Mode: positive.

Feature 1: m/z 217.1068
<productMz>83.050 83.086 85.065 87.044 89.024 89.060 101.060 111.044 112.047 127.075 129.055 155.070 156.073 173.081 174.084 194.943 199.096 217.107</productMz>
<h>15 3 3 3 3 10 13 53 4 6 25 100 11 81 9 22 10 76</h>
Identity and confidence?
Ion formula C10H17O5+; adduct and structure open. (p = 0.99). tR 14 s.
Assigned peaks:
m/z 83.050 C5H7O+ (C5H10O4 lost)
m/z 89.060 C4H9O2+ (C6H8O3 lost)
m/z 101.060 C5H9O2+ (C5H8O3 lost)
m/z 111.044 C6H7O2+ (C4H10O3 lost)
m/z 127.075 C7H11O2+ (C3H6O3 lost)
m/z 129.055 C6H9O3+ (C4H8O2 lost)
m/z 173.081 C8H13O4+ (C2H4O lost)
m/z 199.096 C10H15O4+ (H2O lost)
m/z 217.107 precursor

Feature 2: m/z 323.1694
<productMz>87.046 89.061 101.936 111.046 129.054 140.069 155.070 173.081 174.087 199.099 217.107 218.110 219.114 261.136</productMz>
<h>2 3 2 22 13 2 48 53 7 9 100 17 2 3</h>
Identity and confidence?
Ion formula C14H27O8+; adduct and structure open. (p = 0.98). tR 14 s.
Assigned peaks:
m/z 111.046 C6H7O2+
m/z 129.054 C6H9O3+ (C8H18O5 lost)
m/z 173.081 C8H13O4+ (C6H14O4 lost)
m/z 217.107 C10H17O5+ (C4H10O3 lost)

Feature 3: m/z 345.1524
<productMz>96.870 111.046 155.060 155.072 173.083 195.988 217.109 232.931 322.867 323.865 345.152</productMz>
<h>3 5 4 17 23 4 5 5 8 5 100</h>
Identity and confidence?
Ion formula C14H26NaO8+; adduct and structure open. Class: Fatty Acyls. Another ion of the same compound would help confirm this. (p = 0.97). tR 15 s.
Assigned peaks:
m/z 111.046 C6H7O2+
m/z 173.083 C8H13O4+ (C6H13NaO4 lost)
m/z 217.109 C10H17O5+ (C4H9NaO3 lost)
m/z 345.152 precursor

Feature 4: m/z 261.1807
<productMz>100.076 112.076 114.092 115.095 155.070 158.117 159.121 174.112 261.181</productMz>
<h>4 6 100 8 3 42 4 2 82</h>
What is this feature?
C12H25N2O4+; most likely C12H24N2O4 as [M+H]+. No structure assigned. (p = 0.97). tR 28 s.
Chance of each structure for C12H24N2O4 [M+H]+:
[O-][N+]1(CCOCCN2CCOCC2)CCOCC1 (in silico): 12%
not listed: 88%
Assigned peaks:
m/z 112.076 C6H10NO+ (C6H15NO3 lost)
m/z 114.092 C6H12NO+ (C6H13NO3 lost)
m/z 158.117 C8H16NO2+ (C4H9NO2 lost)
m/z 261.181 precursor

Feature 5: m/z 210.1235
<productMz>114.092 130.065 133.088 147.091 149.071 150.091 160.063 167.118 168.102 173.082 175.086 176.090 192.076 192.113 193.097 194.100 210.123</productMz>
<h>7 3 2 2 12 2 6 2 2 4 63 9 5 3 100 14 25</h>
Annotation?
C10H16N3O2+; most likely C10H15N3O2 as [M+H]+. No structure assigned. Class: Benzene and substituted derivatives. (p = 1.00). tR 28 s.
Assigned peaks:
m/z 114.092 C6H12NO+ (C4H4N2O lost)
m/z 149.071 C8H9N2O+ (C2H7NO lost)
m/z 175.086 C10H11N2O+ (H2O + NH3 lost)
m/z 193.097 C10H13N2O2+ (NH3 lost)
m/z 210.123 precursor

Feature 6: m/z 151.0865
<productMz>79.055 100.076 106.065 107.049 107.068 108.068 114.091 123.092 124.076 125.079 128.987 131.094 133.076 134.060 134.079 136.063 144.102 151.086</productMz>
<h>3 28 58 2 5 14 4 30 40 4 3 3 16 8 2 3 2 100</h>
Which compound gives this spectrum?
C8H11N2O+; most likely C8H10N2O as [M+H]+. No structure assigned. (p = 0.98). tR 33 s.
Assigned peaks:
m/z 79.055 C6H7+ (C2H4N2O lost)
m/z 106.065 C7H8N+ (CH3NO lost)
m/z 107.049 C7H7O+ (CH4N2 lost)
m/z 123.092 C7H11N2+ (CO lost)
m/z 124.076 C7H10NO+ (HCN lost)
m/z 133.076 C8H9N2+ (H2O lost)
m/z 134.060 C8H8NO+ (NH3 lost)
m/z 151.086 precursor

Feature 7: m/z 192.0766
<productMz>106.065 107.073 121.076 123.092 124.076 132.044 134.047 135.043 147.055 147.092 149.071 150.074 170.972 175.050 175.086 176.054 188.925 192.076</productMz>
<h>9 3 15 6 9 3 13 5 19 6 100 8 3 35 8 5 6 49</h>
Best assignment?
Ion formula C9H10N3O2+; adduct and structure open. (p = 1.00). tR 49 s.
Assigned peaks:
m/z 106.065 C7H8N+ (C2H2N2O2 lost)
m/z 121.076 C7H9N2+ (C2HNO2 lost)
m/z 124.076 C7H10NO+ (C2N2O lost)
m/z 147.055 C8H7N2O+ (CH3NO lost)
m/z 149.071 C8H9N2O+ (HNCO lost)
m/z 175.050 C9H7N2O2+ (NH3 lost)
m/z 192.076 precursor

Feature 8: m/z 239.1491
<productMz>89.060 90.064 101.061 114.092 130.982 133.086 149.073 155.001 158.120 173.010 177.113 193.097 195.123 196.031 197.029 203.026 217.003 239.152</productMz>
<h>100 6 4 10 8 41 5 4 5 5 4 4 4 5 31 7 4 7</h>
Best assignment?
C10H23O6+; most likely C10H22O6 as [M+H]+. No structure assigned. (p = 0.96). tR 52 s.
Chance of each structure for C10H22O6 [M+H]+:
pentaethylene glycol, OCCOCCOCCOCCOCCO: 32%
not listed: 68%
Assigned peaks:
m/z 89.060 C4H9O2+ (C6H14O4 lost)
m/z 101.061 C5H9O2+ (C5H14O4 lost)
m/z 133.086 C6H13O3+ (C4H10O3 lost)
m/z 177.113 C8H17O4+ (C2H6O2 lost)
m/z 239.152 precursor

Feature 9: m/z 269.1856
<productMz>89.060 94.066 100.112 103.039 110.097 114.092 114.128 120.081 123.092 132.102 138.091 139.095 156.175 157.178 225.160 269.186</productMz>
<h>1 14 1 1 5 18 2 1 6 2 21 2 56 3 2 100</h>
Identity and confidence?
Ion formula C14H25N2O3+; adduct and structure open. (p = 0.96). tR 59 s.
Assigned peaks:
m/z 94.066 C6H8N+ (C8H17NO3 lost)
m/z 110.097 C7H12N+ (C7H13NO3 lost)
m/z 114.092 C6H12NO+ (C8H13NO2 lost)
m/z 123.092 C7H11N2+ (C7H14O3 lost)
m/z 138.091 C8H12NO+ (C6H13NO2 lost)
m/z 156.175 C10H22N+ (C4H3NO3 lost)
m/z 269.186 precursor

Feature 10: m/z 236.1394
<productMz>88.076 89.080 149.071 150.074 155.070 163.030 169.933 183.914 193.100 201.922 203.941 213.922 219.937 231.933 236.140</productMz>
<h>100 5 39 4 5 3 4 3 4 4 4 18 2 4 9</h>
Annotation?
C12H18N3O2+; most likely C12H17N3O2 as [M+H]+. No structure assigned. (p = 0.96). tR 62 s.
Chance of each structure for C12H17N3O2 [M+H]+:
N-(3-amino-4-methylphenyl)morpholine-4-carboxamide, Cc1ccc(NC(=O)N2CCOCC2)cc1N: 23%
N-(5-amino-2-methylphenyl)morpholine-4-carboxamide, Cc1ccc(N)cc1NC(=O)N1CCOCC1: 5%
not listed: 72%
Assigned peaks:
m/z 88.076 C4H10NO+ (C8H8N2O lost)
m/z 149.071 C8H9N2O+ (C4H9NO lost)
m/z 236.140 precursor

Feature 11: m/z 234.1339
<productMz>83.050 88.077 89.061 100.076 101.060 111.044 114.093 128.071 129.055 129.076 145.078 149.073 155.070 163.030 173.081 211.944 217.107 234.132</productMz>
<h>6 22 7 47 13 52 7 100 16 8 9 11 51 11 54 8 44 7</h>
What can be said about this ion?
Ion formula C10H20NO5+; adduct and structure open. (p = 1.00). tR 66 s.
Assigned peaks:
m/z 83.050 C5H7O+ (C5H13NO4 lost)
m/z 89.061 C4H9O2+ (C6H11NO3 lost)
m/z 101.060 C5H9O2+ (C5H11NO3 lost)
m/z 111.044 C6H7O2+ (C4H13NO3 lost)
m/z 129.055 C6H9O3+ (C4H11NO2 lost)
m/z 173.081 C8H13O4+ (C2H7NO lost)
m/z 217.107 C10H17O5+ (NH3 lost)
m/z 234.132 precursor

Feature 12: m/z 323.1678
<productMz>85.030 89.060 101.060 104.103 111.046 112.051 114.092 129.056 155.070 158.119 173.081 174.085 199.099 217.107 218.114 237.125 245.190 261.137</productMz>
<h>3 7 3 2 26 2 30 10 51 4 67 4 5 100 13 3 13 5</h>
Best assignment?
Ion formula C14H27O8+; adduct and structure open. (p = 0.98). tR 76 s.
Assigned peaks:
m/z 89.060 C4H9O2+
m/z 111.046 C6H7O2+
m/z 129.056 C6H9O3+ (C8H18O5 lost)
m/z 173.081 C8H13O4+ (C6H14O4 lost)
m/z 217.107 C10H17O5+ (C4H10O3 lost)
m/z 261.137 C12H21O6+ (C2H6O2 lost)

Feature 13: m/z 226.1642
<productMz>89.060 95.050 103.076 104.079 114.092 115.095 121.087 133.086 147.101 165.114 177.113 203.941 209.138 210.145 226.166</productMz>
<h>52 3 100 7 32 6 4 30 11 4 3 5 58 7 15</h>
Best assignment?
Ion formula C9H24NO5+; adduct and structure open. Class: Organooxygen compounds. (p = 1.00). tR 79 s.
Assigned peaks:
m/z 89.060 C4H9O2+ (C5H15NO3 lost)
m/z 103.076 C5H11O2+ (C4H13NO3 lost)
m/z 133.086 C6H13O3+ (C3H11NO2 lost)
m/z 147.101 C7H15O3+ (C2H9NO2 lost)
m/z 209.138 C9H21O5+ (NH3 lost)
m/z 226.166 precursor

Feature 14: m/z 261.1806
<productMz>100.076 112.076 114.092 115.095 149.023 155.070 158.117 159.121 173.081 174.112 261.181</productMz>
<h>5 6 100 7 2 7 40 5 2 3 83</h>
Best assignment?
C12H25N2O4+; most likely C12H24N2O4 as [M+H]+. No structure assigned. (p = 0.97). tR 81 s.
Chance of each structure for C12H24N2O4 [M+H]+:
[O-][N+]1(CCOCCN2CCOCC2)CCOCC1 (in silico): 12%
not listed: 88%
Assigned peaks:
m/z 100.076 C5H10NO+ (C7H15NO3 lost)
m/z 112.076 C6H10NO+ (C6H15NO3 lost)
m/z 114.092 C6H12NO+ (C6H13NO3 lost)
m/z 158.117 C8H16NO2+ (C4H9NO2 lost)
m/z 261.181 precursor

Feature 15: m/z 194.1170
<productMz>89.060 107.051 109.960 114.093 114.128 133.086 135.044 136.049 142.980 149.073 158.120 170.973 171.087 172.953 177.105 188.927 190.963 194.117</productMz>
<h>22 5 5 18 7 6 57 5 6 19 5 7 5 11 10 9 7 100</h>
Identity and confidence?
Ion formula C11H16NO2+; adduct and structure open. (p = 0.98). tR 92 s.
Assigned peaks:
m/z 107.051 C7H7O+ (C4H9NO lost)
m/z 114.093 C6H12NO+ (C5H4O lost)
m/z 135.044 C8H7O2+ (C3H9N lost)
m/z 194.117 precursor

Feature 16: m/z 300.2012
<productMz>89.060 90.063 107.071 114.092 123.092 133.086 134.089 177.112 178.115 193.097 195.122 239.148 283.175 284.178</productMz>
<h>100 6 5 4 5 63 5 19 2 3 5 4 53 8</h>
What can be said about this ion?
C12H26O7, seen as [M+NH4]+; assigned to Hexaethylene glycol, OCCOCCOCCOCCOCCOCCO. Class: Organooxygen compounds. (p = 0.93). tR 94 s.
Chance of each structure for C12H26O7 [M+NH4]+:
Hexaethylene glycol, OCCOCCOCCOCCOCCOCCO: 93%
not listed: 7%
Assigned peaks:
m/z 89.060 C4H9O2+ (*CCOCCO)
m/z 107.071 C4H11O3+ (*OCCOCCO)
m/z 133.086 C6H13O3+ (*CCOCCOCCO)
m/z 195.122 C8H19O5+ (*OCCOCCOCCOCCO)
m/z 283.175 C12H27O7+ (NH3 lost)

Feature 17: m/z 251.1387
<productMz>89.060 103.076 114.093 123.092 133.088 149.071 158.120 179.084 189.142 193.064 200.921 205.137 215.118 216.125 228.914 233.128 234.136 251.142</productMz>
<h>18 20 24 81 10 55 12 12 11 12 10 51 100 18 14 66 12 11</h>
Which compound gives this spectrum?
C13H19N2O3+; most likely C13H18N2O3 as [M+H]+. No structure assigned. (p = 0.91). tR 95 s.
Assigned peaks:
m/z 103.076 C5H11O2+ (C8H8N2O lost)
m/z 114.093 C6H12NO+ (C7H7NO2 lost)
m/z 123.092 C7H11N2+ (C6H8O3 lost)
m/z 149.071 C8H9N2O+ (C5H10O2 lost)
m/z 158.120 C8H16NO2+ (C5H3NO lost)
m/z 179.084 C9H11N2O2+ (C4H8O lost)
m/z 205.137 C12H17N2O+ (CH2O2 lost)
m/z 215.118 C13H15N2O+ (2 H2O lost)
m/z 233.128 C13H17N2O2+ (H2O lost)
m/z 251.142 precursor

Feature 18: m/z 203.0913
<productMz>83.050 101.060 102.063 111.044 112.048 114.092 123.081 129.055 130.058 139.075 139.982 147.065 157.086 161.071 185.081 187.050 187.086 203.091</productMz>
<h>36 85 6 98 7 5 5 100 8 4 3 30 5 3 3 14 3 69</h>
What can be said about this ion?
C9H15O5+; most likely C9H14O5 as [M+H]+. No structure assigned. (p = 0.72). tR 104 s.
Chance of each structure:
6-(2,3-dihydroxypropoxy)-6-oxohexanoic acid, O=C(O)CCCCC(=O)OCC(O)CO as [M+H-H2O]+: 9%
6-(oxiran-2-ylmethoxy)-6-oxohexanoic acid, O=C(O)CCCCC(=O)OCC1CO1 as [M+H]+: 3%
O=C1CCCCC(=O)OCC(O)CO1 as [M+H]+ (in silico): 3%
not listed: 85%
Assigned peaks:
m/z 83.050 C5H7O+ (C4H8O4 lost)
m/z 101.060 C5H9O2+ (C4H6O3 lost)
m/z 111.044 C6H7O2+ (C3H8O3 lost)
m/z 123.081 C8H11O+ (CH4O4 lost)
m/z 129.055 C6H9O3+ (C3H6O2 lost)
m/z 139.075 C8H11O2+ (CH2O2 + H2O lost)
m/z 147.065 C6H11O4+ (C3H4O lost)
m/z 157.086 C8H13O3+ (CH2O2 lost)
m/z 203.091 precursor

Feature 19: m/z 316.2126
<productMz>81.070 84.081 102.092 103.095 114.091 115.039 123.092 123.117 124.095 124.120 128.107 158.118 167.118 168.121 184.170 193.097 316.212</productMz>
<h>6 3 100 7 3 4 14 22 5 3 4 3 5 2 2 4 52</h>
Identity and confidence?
C16H30NO5+; most likely C16H29NO5 as [M+H]+. No structure assigned. (p = 0.91). tR 105 s.
Chance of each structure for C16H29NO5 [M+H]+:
COC(=O)CCC(=O)OCCN1C(C)(C)CC(O)CC1(C)C: 11%
CC1(C)CC(OC(=O)CCCC(=O)O)CC(C)(C)N1CCO (in silico): 3%
COC(=O)CCC(=O)OC1CC(C)(C)N(CCO)C(C)(C)C1 (in silico): 3%
not listed: 83%
Assigned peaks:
m/z 81.070 C6H9+
m/z 102.092 C5H12NO+
m/z 123.117 C9H15+ (C7H15NO5 lost)
m/z 316.212 precursor

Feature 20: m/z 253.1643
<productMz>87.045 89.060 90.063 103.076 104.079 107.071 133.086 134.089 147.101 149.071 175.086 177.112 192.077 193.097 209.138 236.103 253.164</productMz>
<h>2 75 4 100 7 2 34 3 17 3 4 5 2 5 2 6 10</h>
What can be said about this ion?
Ion formula C11H25O6+; adduct and structure open. (p = 1.00). tR 107 s.
Assigned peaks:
m/z 89.060 C4H9O2+ (C7H16O4 lost)
m/z 103.076 C5H11O2+ (C6H14O4 lost)
m/z 133.086 C6H13O3+ (C5H12O3 lost)
m/z 147.101 C7H15O3+ (C4H10O3 lost)
m/z 177.112 C8H17O4+ (C3H8O2 lost)
m/z 253.164 precursor

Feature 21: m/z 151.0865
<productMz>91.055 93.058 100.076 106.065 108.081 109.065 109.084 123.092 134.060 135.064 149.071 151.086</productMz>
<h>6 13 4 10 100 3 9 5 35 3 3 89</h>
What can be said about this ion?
C8H11N2O+; most likely C8H10N2O as [M+H]+. No structure assigned. Class: Benzene and substituted derivatives. (p = 0.99). tR 107 s.
Chance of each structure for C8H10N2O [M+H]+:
(4-methylphenyl)urea, Cc1ccc(NC(N)=O)cc1: 16%
(3-methylphenyl)urea, Cc1cccc(NC(N)=O)c1: 5%
(2-methylphenyl)urea, Cc1ccccc1NC(N)=O: 5%
not listed: 74%
Assigned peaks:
m/z 91.055 C7H7+ (CH4N2O lost)
m/z 106.065 C7H8N+ (CH3NO lost)
m/z 108.081 C7H10N+ (HNCO lost)
m/z 123.092 C7H11N2+ (CO lost)
m/z 134.060 C8H8NO+ (NH3 lost)
m/z 151.086 precursor

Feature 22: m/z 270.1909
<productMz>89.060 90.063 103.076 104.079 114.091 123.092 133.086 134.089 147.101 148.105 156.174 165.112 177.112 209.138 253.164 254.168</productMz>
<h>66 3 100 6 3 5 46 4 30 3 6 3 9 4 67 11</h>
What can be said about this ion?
C11H24O6, seen as [M+NH4]+; assigned to 2,5,8,11,14-Pentaoxahexadecan-16-ol, COCCOCCOCCOCCOCCO. Class: Organooxygen compounds. (p = 0.95). tR 108 s.
Chance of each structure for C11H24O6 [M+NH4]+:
2,5,8,11,14-Pentaoxahexadecan-16-ol, COCCOCCOCCOCCOCCO: 95%
not listed: 5%
Assigned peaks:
m/z 89.060 C4H9O2+ (C7H19NO4 lost)
m/z 103.076 C5H11O2+ (*CCOCCOC)
m/z 133.086 C6H13O3+ (C5H15NO3 lost)
m/z 147.101 C7H15O3+ (*CCOCCOCCOC)
m/z 156.174 C10H22N+ (CH6O6 lost)
m/z 177.112 C8H17O4+ (C3H11NO2 lost)
m/z 253.164 C11H25O6+ (NH3 lost)

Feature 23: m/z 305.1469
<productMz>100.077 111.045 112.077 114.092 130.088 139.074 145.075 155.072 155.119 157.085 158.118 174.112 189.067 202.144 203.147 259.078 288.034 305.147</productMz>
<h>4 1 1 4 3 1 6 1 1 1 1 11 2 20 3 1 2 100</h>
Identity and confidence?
C14H22N2NaO4+; most likely C14H22N2O4 as [M+Na]+. No structure assigned. Another ion of the same compound would help confirm this. (p = 0.90). tR 112 s.
Assigned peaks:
m/z 100.077 C5H10NO+
m/z 112.077 C6H10NO+ (C8H12NNaO3 lost)
m/z 114.092 C6H12NO+ (C8H10NNaO3 lost)
m/z 130.088 C6H12NO2+ (C8H10NNaO2 lost)
m/z 155.119 C8H15N2O+ (C6H7NaO3 lost)
m/z 157.085 C6H14NaO3+ (C8H8N2O lost)
m/z 174.112 C8H16NO3+ (C6H6NNaO lost)
m/z 202.144 C10H20NO3+ (C4H2NNaO lost)
m/z 305.147 precursor

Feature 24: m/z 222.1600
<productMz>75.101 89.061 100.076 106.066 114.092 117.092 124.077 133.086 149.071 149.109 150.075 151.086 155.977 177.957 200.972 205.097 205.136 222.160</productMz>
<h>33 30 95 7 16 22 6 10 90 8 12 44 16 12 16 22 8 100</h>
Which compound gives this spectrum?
C12H20N3O+; most likely C12H19N3O as [M+H]+. No structure assigned. Class: Benzene and substituted derivatives. (p = 0.96). tR 112 s.
Chance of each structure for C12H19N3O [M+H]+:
3-(3-amino-4-methylphenyl)-1,1-diethylurea, CCN(CC)C(=O)Nc1ccc(C)c(N)c1: 12%
3-(3-amino-2-methylphenyl)-1,1-diethylurea, CCN(CC)C(=O)Nc1cccc(N)c1C: 11%
3-(5-amino-2-methylphenyl)-1,1-diethylurea, CCN(CC)C(=O)Nc1cc(N)ccc1C: 8%
not listed: 69%
Assigned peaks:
m/z 100.076 C5H10NO+ (C7H10N2 lost)
m/z 106.066 C7H8N+ (C5H12N2O lost)
m/z 114.092 C6H12NO+ (C6H8N2 lost)
m/z 124.077 C7H10NO+ (C5H10N2 lost)
m/z 149.071 C8H9N2O+ (C4H11N lost)
m/z 149.109 C9H13N2+ (C3H7NO lost)
m/z 151.086 C8H11N2O+ (C4H9N lost)
m/z 205.136 C12H17N2O+ (NH3 lost)
m/z 222.160 precursor

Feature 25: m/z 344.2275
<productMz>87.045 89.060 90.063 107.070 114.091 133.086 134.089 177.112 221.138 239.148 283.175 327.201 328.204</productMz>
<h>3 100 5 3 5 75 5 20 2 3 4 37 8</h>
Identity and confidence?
C14H30O8, seen as [M+NH4]+; assigned to heptaethylene glycol, OCCOCCOCCOCCOCCOCCOCCO. (p = 0.96). tR 113 s.
Chance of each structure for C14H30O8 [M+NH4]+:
heptaethylene glycol, OCCOCCOCCOCCOCCOCCOCCO: 96%
not listed: 4%
Assigned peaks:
m/z 89.060 C4H9O2+ (*CCOCCO)
m/z 133.086 C6H13O3+ (*CCOCCOCCO)
m/z 177.112 C8H17O4+ (*CCOCCOCCOCCO)
m/z 327.201 C14H31O8+ (NH3 lost)

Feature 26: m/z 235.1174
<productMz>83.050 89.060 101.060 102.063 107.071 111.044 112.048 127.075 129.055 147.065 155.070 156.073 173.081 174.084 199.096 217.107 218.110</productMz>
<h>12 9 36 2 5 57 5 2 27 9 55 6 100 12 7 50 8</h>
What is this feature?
C10H19O6+; most likely C10H18O6 as [M+H]+. No structure assigned. (p = 1.00). tR 115 s.
Chance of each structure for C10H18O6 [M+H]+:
6-[2-(2-hydroxyethoxy)ethoxy]-6-oxohexanoic acid, O=C(O)CCCCC(=O)OCCOCCO: 52%
bis(2-hydroxyethyl) hexanedioate, O=C(CCCCC(=O)OCCO)OCCO: 18%
not listed: 30%
Assigned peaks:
m/z 83.050 C5H7O+ (C5H12O5 lost)
m/z 89.060 C4H9O2+ (C6H10O4 lost)
m/z 101.060 C5H9O2+ (C5H10O4 lost)
m/z 107.071 C4H11O3+ (C6H8O3 lost)
m/z 111.044 C6H7O2+ (C4H12O4 lost)
m/z 129.055 C6H9O3+ (C4H10O3 lost)
m/z 147.065 C6H11O4+ (C4H8O2 lost)
m/z 173.081 C8H13O4+ (C2H6O2 lost)
m/z 199.096 C10H15O4+ (2 H2O lost)
m/z 217.107 C10H17O5+ (H2O lost)

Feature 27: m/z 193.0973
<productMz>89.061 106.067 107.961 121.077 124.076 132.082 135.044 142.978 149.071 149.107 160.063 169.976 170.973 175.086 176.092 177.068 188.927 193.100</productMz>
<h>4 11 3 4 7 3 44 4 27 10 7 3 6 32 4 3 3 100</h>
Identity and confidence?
Ion formula C10H13N2O2+; adduct and structure open. (p = 0.97). tR 120 s.
Assigned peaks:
m/z 106.067 C7H8N+ (C3H5NO2 lost)
m/z 121.077 C7H9N2+ (C3H4O2 lost)
m/z 124.076 C7H10NO+ (C3H3NO lost)
m/z 132.082 C9H10N+ (CH3NO2 lost)
m/z 135.044 C8H7O2+ (C2H6N2 lost)
m/z 149.071 C8H9N2O+ (C2H4O lost)
m/z 149.107 C9H13N2+ (CO2 lost)
m/z 175.086 C10H11N2O+ (H2O lost)
m/z 177.068 C9H9N2O2+ (CH4 lost)
m/z 193.100 precursor

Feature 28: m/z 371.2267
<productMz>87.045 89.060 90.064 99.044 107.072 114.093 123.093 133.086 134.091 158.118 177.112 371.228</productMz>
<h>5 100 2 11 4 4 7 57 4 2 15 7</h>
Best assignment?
Ion formula C16H35O9+; adduct and structure open. (p = 0.99). tR 125 s.
Assigned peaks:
m/z 87.045 C4H7O2+
m/z 89.060 C4H9O2+
m/z 99.044 C5H7O2+
m/z 107.072 C4H11O3+
m/z 133.086 C6H13O3+
m/z 177.112 C8H17O4+ (C8H18O5 lost)
m/z 371.228 precursor

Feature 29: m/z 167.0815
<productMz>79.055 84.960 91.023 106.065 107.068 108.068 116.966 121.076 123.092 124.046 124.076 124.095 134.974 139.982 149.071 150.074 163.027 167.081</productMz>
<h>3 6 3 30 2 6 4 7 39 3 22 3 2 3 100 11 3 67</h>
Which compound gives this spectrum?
C8H11N2O2+; most likely C8H10N2O2 as [M+H]+. No structure assigned. (p = 0.98). tR 126 s.
Assigned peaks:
m/z 106.065 C7H8N+ (CH3NO2 lost)
m/z 121.076 C7H9N2+ (CH2O2 lost)
m/z 123.092 C7H11N2+ (CO2 lost)
m/z 124.076 C7H10NO+ (HNCO lost)
m/z 149.071 C8H9N2O+ (H2O lost)
m/z 167.081 precursor

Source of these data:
Species: Homo sapiens
MS platform: Q Exactive
Study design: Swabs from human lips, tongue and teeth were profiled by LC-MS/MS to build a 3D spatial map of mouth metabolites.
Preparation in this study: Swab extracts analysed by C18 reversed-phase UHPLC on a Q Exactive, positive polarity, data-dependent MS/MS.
Method: C18 RP-UHPLC, Q Exactive, positive mode
Material: mouth swab
Dataset: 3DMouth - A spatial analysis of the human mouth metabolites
